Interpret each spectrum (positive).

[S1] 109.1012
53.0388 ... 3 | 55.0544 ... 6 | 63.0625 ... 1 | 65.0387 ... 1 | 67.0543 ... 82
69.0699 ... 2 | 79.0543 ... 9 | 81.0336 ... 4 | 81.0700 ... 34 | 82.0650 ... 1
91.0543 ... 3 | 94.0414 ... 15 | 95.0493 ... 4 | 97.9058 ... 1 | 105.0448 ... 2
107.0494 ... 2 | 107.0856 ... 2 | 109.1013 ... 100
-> Ion formula C8H13+; adduct and structure open. Confidence 1.00. Retention time: 612 s.
Peak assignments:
109.1013 C8H13+ (precursor)
81.0700 C6H9+ loss of C2H4
79.0543 C6H7+ loss of C2H6
67.0543 C5H7+ loss of C3H6
55.0544 C4H7+ loss of C4H6

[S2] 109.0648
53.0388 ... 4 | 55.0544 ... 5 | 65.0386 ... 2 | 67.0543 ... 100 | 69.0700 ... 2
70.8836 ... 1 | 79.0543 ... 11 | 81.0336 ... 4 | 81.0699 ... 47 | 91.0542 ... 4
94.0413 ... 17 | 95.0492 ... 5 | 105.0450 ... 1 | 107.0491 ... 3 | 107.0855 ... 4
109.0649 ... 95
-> Ion formula C7H9O+; adduct and structure open. Confidence 1.00. Retention time: 614 s.
Peak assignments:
109.0649 C7H9O+ (precursor)
95.0492 C6H7O+ loss of CH2
94.0413 C6H6O+•
91.0542 C7H7+ loss of H2O
81.0699 C6H9+ loss of CO
81.0336 C5H5O+ loss of C2H4
79.0543 C6H7+ loss of CH2O
67.0543 C5H7+ loss of C2H2O
55.0544 C4H7+ loss of C3H2O
53.0388 C4H5+ loss of C3H4O

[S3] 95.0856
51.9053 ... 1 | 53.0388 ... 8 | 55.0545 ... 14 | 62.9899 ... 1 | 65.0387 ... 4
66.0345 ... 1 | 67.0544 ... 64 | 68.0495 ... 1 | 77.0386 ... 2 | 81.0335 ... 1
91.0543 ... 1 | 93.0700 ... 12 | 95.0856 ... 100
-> Ion formula C7H11+; adduct and structure open. Confidence 1.00. Retention time: 615 s.
Peak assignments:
95.0856 C7H11+ (precursor)
67.0544 C5H7+ loss of C2H4
65.0387 C5H5+ loss of C2H6
55.0545 C4H7+ loss of C3H4
53.0388 C4H5+ loss of C3H6
Ranked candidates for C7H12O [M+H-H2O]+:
2E,4Z-Heptadien-1-ol, CCC=CC=CCO 0.11
something else 0.89

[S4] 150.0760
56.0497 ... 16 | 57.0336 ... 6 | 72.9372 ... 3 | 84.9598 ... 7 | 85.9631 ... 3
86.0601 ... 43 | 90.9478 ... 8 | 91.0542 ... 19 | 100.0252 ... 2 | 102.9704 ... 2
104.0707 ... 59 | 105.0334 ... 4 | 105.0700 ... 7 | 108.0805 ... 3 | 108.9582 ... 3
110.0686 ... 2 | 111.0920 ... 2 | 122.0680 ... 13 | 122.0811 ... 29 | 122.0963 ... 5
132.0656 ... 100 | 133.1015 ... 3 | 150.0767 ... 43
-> Ion C5H12NO4+, likely [M+H]+ of C5H11NO4; structure open. Class: Carboxylic acids and derivatives. Confidence 0.98. Retention time: 615 s.
Peak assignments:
150.0767 C5H12NO4+ (precursor)
132.0656 C5H10NO3+ loss of H2O
122.0811 C4H12NO3+ loss of CO
104.0707 C4H10NO2+ loss of CH2O2
86.0601 C4H8NO+ loss of CH2O2 + H2O
57.0336 C3H5O+ loss of C2H7NO3
56.0497 C3H6N+ loss of C2H6O4
Ranked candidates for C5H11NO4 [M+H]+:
N-[1,3-dihydroxy-2-(hydroxymethyl)propan-2-yl]formamide, O=CNC(CO)(CO)CO 0.48
N-(2,3,4-trihydroxybutyl)formamide, O=CNCC(O)C(O)CO 0.10
something else 0.42

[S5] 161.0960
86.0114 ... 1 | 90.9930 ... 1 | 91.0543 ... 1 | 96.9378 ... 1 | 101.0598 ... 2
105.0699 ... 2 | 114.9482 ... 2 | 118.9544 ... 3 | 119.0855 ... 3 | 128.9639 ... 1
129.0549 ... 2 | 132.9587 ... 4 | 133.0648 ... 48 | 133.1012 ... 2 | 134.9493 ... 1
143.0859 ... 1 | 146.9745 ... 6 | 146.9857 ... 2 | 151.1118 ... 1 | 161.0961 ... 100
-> Ion formula C11H13O+; adduct and structure open. Confidence 1.00. Retention time: 615 s.
Peak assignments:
161.0961 C11H13O+ (precursor)
133.0648 C9H9O+ loss of C2H4
119.0855 C9H11+ loss of C2H2O
105.0699 C8H9+ loss of C3H4O

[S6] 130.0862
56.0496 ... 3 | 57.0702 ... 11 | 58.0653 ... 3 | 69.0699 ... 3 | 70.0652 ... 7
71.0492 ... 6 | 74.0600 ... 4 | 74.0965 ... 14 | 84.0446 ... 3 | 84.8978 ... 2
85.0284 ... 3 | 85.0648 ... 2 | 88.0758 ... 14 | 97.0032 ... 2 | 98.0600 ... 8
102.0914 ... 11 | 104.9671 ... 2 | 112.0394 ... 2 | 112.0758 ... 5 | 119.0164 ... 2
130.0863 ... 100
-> Ion formula C6H12NO2+; adduct and structure open. Confidence 1.00. Retention time: 616 s.
Peak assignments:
130.0863 C6H12NO2+ (precursor)
112.0758 C6H10NO+ loss of H2O
102.0914 C5H12NO+ loss of CO
98.0600 C5H8NO+ loss of CH4O
88.0758 C4H10NO+ loss of C2H2O
85.0648 C5H9O+ loss of CH3NO
85.0284 C4H5O2+ loss of C2H7N
84.0446 C4H6NO+ loss of C2H6O
74.0965 C4H12N+ loss of C2O2
74.0600 C3H8NO+ loss of C3H4O
71.0492 C4H7O+ loss of C2H5NO
70.0652 C4H8N+ loss of C2H4O2
69.0699 C5H9+ loss of CH3NO2
58.0653 C3H8N+ loss of C3H4O2
57.0702 C4H9+ loss of C2H3NO2
56.0496 C3H6N+ loss of C3H6O2

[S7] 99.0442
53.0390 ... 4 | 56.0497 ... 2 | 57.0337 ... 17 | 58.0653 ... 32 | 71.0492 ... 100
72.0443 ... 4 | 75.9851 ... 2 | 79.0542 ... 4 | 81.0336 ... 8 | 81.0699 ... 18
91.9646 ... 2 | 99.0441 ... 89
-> Ion formula C5H7O2+; adduct and structure open. Confidence 1.00. Retention time: 617 s.
Peak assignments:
99.0441 C5H7O2+ (precursor)
81.0336 C5H5O+ loss of H2O
71.0492 C4H7O+ loss of CO
57.0337 C3H5O+ loss of C2H2O
Ranked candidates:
Levulinic acid, CC(=O)CCC(=O)O as [M+H-H2O]+ 0.30
2-methylbut-2-enedial, CC(C=O)=CC=O as [M+H]+ 0.05
alpha-Angelica lactone, CC1=CCC(=O)O1 as [M+H]+ 0.03
something else 0.62

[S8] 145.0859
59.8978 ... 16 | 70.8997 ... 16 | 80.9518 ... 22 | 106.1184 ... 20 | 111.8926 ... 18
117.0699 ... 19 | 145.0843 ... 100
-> Unassigned. Retention time: 617 s.

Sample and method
Mass spectrometer: Q Exactive HF
Preparation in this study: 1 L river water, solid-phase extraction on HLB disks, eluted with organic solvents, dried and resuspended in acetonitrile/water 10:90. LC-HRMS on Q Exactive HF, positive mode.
Method: LC-HRMS Q Exactive HF, positive mode
Setting: river, Luxembourg monitoring
Extract: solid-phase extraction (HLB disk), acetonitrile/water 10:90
Material: river surface water
Data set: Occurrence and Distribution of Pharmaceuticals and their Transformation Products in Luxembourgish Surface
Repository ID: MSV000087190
